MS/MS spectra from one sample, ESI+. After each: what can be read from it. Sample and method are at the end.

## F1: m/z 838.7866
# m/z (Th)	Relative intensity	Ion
537.487	0.077	C34H65O4+
551.503	0.470	C35H67O4+
565.522	0.206	C36H69O4+
579.534	0.271	C37H71O4+
593.552	0.030	C38H73O4+
653.548	0.033
838.788	1.000	C52H104NO6+ (precursor)
Result: Level 3: TG 49:0 | C52H100O6 | [M+NH4]+. Sum composition; the individual chains are not resolved. Eluted at 10.6 min.

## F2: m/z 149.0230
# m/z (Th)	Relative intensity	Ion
65.040	0.185
121.028	0.278	C7H5O2+ (loss of CO)
149.023	1.000	C8H5O3+ (precursor)
Result: Ion formula C8H5O3+; adduct and structure open. Estimated probability 1.00. Eluted at 12.8 min.

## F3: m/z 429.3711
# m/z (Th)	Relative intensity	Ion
59.064	0.012
137.094	0.013
149.095	0.026	C10H13O+
163.112	0.062	C11H15O+
165.090	0.259	C10H13O2+
175.113	0.020	C12H15O+
177.091	0.034	C11H13O2+
191.105	0.039
201.128	0.011	C14H17O+
205.120	0.034
219.136	0.022	C14H19O2+
233.155	0.012	C15H21O2+ (loss of C14H28)
289.216	0.014	C19H29O2+ (loss of C10H20)
371.165	0.046
401.342	0.025	C27H45O2+ (loss of C2H4)
411.359	0.024	C29H47O+ (loss of H2O)
429.372	1.000	C29H49O2+ (precursor)
Result: Ion formula C29H49O2+; adduct and structure open. Likely class: Prenol lipids. Estimated probability 0.99. Eluted at 11.3 min.
Possible structures (probability): Cc1c(C)c2c(c(C)c1O)C=CC(C)(CCCC(C)CCCC(C)CCCC(C)C)O2 as [M+H]+, p=12%; Tocopherylquinone, CC1=C(C)C(=O)C(CCC(C)(O)CCCC(C)CCCC(C)CCCC(C)C)=C(C)C1=O as [M+H-H2O]+, p=9%; Cc1c(C)c2c(c(C)c1O)CCC(C)(CCCC(C)CCCC(C)CCCC(C)(C)O)O2 as [M+H-H2O]+, p=4%; 13-hydroxy-alpha-tocopherol, Cc1c(C)c2c(c(C)c1O)CCC(C)(CCCC(C)CCCC(C)CCCC(C)CO)O2 as [M+H-H2O]+, p=3%; something else, p=72%

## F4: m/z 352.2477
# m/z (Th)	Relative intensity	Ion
74.097	1.000	C4H12N+
352.250	0.143	C20H34NO4+ (precursor)
Result: Ion formula C20H34NO4+; adduct and structure open. Estimated probability 0.95. Eluted at 10.8 min.

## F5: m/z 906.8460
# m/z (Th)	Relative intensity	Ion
577.521	0.047	C37H69O4+
579.535	0.353	C37H71O4+
593.551	0.042	C38H73O4+
605.550	0.364	C39H73O4+
607.566	0.269	C39H75O4+
633.584	0.098	C41H77O4+
635.601	0.046
880.834	0.526	C55H110NO6+ (loss of C2H2)
906.851	1.000	C57H112NO6+ (precursor)
Result: Ion formula C57H112NO6+; adduct and structure open. Likely class: Glycerolipids. Estimated probability 1.00. Eluted at 11.0 min.

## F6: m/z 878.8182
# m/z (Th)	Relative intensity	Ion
551.503	0.039	C35H67O4+
577.518	0.483	C37H69O4+
579.533	0.460	C37H71O4+
605.550	0.422	C39H73O4+
878.815	1.000	C55H108NO6+ (precursor)
Result: Level 3: TG 52:1 | C55H104O6 | [M+NH4]+. Only the total of carbons and double bonds is known. Eluted at 10.8 min.

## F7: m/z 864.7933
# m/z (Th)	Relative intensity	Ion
535.473	0.009	C34H63O4+
537.489	0.005	C34H65O4+
549.488	0.014	C35H65O4+
551.505	0.023	C35H67O4+
563.503	0.062	C36H67O4+
565.519	0.094	C36H69O4+
577.521	0.087	C37H69O4+
579.535	0.052	C37H71O4+
591.535	0.123	C38H71O4+
593.549	0.061	C38H73O4+
605.550	0.028	C39H73O4+
607.564	0.015	C39H75O4+
619.566	0.008	C40H75O4+
679.570	0.010
782.566	0.013
797.814	0.005
806.568	0.019
811.839	0.006
815.802	0.007
829.862	0.020
847.764	0.008
847.842	0.025
864.798	1.000	C54H106NO6+ (precursor)
Result: Likely formula C54H102O6 ([M+NH4]+, ion C54H106NO6+). Likely class: Glycerolipids. Estimated probability 0.97. Eluted at 10.7 min.

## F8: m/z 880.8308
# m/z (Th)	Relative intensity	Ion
301.141	0.062
413.267	0.242
579.536	0.618	C37H71O4+
593.550	0.086	C38H73O4+
607.566	0.257	C39H75O4+
691.418	0.073
880.836	1.000	C55H110NO6+ (precursor)
Result: triacylglycerol; TG 52:0; C55H106O6; [M+NH4]+. Only the total of carbons and double bonds is known. May be an in-source fragment of F5. Eluted at 11.0 min.

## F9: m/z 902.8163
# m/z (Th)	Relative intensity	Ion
575.503	0.015	C37H67O4+
577.519	0.022	C37H69O4+
579.534	0.049	C37H71O4+
601.519	0.126	C39H69O4+
603.535	0.359	C39H71O4+
605.551	0.081	C39H73O4+
629.551	0.069	C41H73O4+
881.761	0.187
885.790	0.045	C57H105O6+ (loss of NH3)
902.819	1.000	C57H108NO6+ (precursor)
Result: Level 3: TG 54:3 | C57H104O6 | [M+NH4]+. Eluted at 10.6 min.

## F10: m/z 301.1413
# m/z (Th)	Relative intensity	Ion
149.023	1.000	C8H5O3+ (loss of C8H17NaO)
205.085	0.115	C12H13O3+ (loss of C4H9NaO)
279.093	0.042
279.160	0.082
301.140	0.239	C16H22NaO4+ (precursor)
Result: Likely formula C16H22O4 ([M+Na]+, ion C16H22NaO4+). Likely class: Benzene and substituted derivatives. Estimated probability 0.99. Eluted at 13.3 min.
Possible structures for C16H22O4 [M+Na]+ (probability): Dibutyl terephthalate, CCCCOC(=O)c1ccc(C(=O)OCCCC)cc1, p=19%; Dibutyl phthalate, CCCCOC(=O)c1ccccc1C(=O)OCCCC, p=19%; dibutyl benzene-1,3-dicarboxylate, CCCCOC(=O)c1cccc(C(=O)OCCCC)c1, p=6%; bis(2-methylpropyl) benzene-1,4-dicarboxylate, CC(C)COC(=O)c1ccc(C(=O)OCC(C)C)cc1, p=3%; something else, p=53%

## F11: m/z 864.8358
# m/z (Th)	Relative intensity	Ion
563.539	0.239	C37H71O3+
565.553	0.280	C37H73O3+
577.519	0.106
579.534	0.089	C37H71O4+
591.570	1.000	C39H75O3+
593.587	0.069	C39H77O3+
847.812	0.170	C55H107O5+ (loss of NH3)
864.833	0.896	C55H110NO5+ (precursor)
Result: Tentative composition C55H110NO5+. Eluted at 11.1 min.

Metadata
Organism or sample type: Mus musculus
Sample metadata: time: 1 year old; material: retinal tissue; genotype: Abca1/Abcg1 double knockout, rod specific
Data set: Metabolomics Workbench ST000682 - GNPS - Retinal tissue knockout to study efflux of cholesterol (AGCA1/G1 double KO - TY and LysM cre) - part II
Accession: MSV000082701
